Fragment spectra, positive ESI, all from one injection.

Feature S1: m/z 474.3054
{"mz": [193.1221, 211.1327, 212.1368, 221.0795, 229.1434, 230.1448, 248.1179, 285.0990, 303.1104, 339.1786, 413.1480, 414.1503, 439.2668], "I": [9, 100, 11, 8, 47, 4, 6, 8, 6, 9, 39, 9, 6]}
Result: C24H44NO8+; most likely C24H40O8 as [M+NH4]+. No structure assigned. (p = 0.98). RT 6.8 min.
Annotated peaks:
439.2668: C24H39O7+ loss of H2O + NH3
229.1434: C12H21O4+
211.1327: C12H19O3+
193.1221: C12H17O2+

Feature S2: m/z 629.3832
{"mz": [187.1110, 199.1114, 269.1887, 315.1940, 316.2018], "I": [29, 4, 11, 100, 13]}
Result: The ion is C40H53O6+. Likely class: Prenol lipids. (p = 0.96). RT 6.3 min.
Annotated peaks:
316.2018: C20H28O3+•
315.1940: C20H27O3+
269.1887: C19H25O+
199.1114: C14H15O+
187.1110: C13H15O+

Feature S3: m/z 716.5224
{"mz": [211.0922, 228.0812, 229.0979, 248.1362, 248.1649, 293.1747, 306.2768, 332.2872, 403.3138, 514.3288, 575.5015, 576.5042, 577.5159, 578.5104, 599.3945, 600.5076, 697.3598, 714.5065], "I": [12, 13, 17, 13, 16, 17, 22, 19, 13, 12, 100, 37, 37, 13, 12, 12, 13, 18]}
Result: Fragments are those of a phosphatidylethanolamine. Mass fits PE 34:2, C39H74NO8P, as [M+H]+. RT 8.9 min.
Annotated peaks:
599.3945: C32H58NO7P+•
577.5159: C37H69O4+ loss of C2H6NO4P
575.5015: C37H67O4+ loss of C2H8NO4P
514.3288: C27H49NO6P+
293.1747: C17H25O4+
248.1649: C15H22NO2+
229.0979: C11H18O3P+
228.0812: C17H10N+

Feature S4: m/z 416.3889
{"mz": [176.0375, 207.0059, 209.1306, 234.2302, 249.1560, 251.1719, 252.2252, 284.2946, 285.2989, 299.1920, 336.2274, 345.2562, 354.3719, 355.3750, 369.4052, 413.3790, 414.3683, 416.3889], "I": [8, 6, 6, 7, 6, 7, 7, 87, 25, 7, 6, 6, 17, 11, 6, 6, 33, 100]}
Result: The ion is C28H50NO+. (p = 0.92). RT 10.0 min.
Annotated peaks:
416.3889: C28H50NO+ precursor
284.2946: C18H38NO+ loss of C10H12

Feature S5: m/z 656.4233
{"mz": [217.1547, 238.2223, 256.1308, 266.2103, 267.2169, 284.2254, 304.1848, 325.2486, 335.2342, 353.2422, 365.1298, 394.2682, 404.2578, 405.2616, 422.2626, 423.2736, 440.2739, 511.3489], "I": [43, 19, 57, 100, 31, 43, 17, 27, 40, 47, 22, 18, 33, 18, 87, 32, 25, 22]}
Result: C32H58N5O9+; most likely C32H57N5O9 as [M+H]+. No structure assigned. Likely class: Peptidomimetics. (p = 0.94). RT 6.8 min.
Structure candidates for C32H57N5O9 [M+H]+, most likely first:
Stephensiolide G, CCCCCCCCCCCC(=O)NC1C(=O)NC(CO)C(=O)NC(CO)C(=O)NC(C(C)C)C(=O)NC(C(C)C)C(=O)OC1C: 0.18
something else: 0.82
Annotated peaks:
511.3489: C26H47N4O6+ loss of C6H11NO3
440.2739: C22H38N3O6+
423.2736: C24H39O6+
394.2682: C21H36N3O4+
365.1298: C12H21N4O9+
353.2422: C19H33N2O4+
335.2342: C19H31N2O3+
325.2486: C18H33N2O3+
284.2254: C19H28N2+•
267.2169: C14H27N4O+
266.2103: C16H28NO2+
217.1547: C10H21N2O3+

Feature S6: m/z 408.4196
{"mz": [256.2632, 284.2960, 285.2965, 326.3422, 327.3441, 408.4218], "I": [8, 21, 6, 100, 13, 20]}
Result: C27H54NO+; most likely C27H53NO as [M+H]+. No structure assigned. Likely class: Fatty Acyls. (p = 0.96). RT 10.5 min.
Annotated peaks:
408.4218: C27H54NO+ precursor
326.3422: C21H44NO+ loss of C6H10
256.2632: C16H34NO+ loss of C11H20

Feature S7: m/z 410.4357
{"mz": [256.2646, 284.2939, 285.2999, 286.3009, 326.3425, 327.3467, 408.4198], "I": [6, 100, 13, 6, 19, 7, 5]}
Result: C27H56NO+; most likely C27H55NO as [M+H]+. No structure assigned. Likely class: Fatty Acyls. (p = 0.97). RT 10.5 min.
Structure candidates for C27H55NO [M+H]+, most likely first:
N-nonyloctadecanamide, CCCCCCCCCCCCCCCCCC(=O)NCCCCCCCCC: 0.14
N-(7-methyloctyl)octadecanamide, CCCCCCCCCCCCCCCCCC(=O)NCCCCCCC(C)C: 0.04
something else: 0.82
Annotated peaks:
326.3425: C21H44NO+ loss of C6H12
284.2939: C18H38NO+ loss of C9H18

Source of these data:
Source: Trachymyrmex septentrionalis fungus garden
Instrument: maXis
Method: C18 reversed phase, ESI, maXis Q-TOF
Material: fungus garden
Extract: dichloromethane/methanol
Data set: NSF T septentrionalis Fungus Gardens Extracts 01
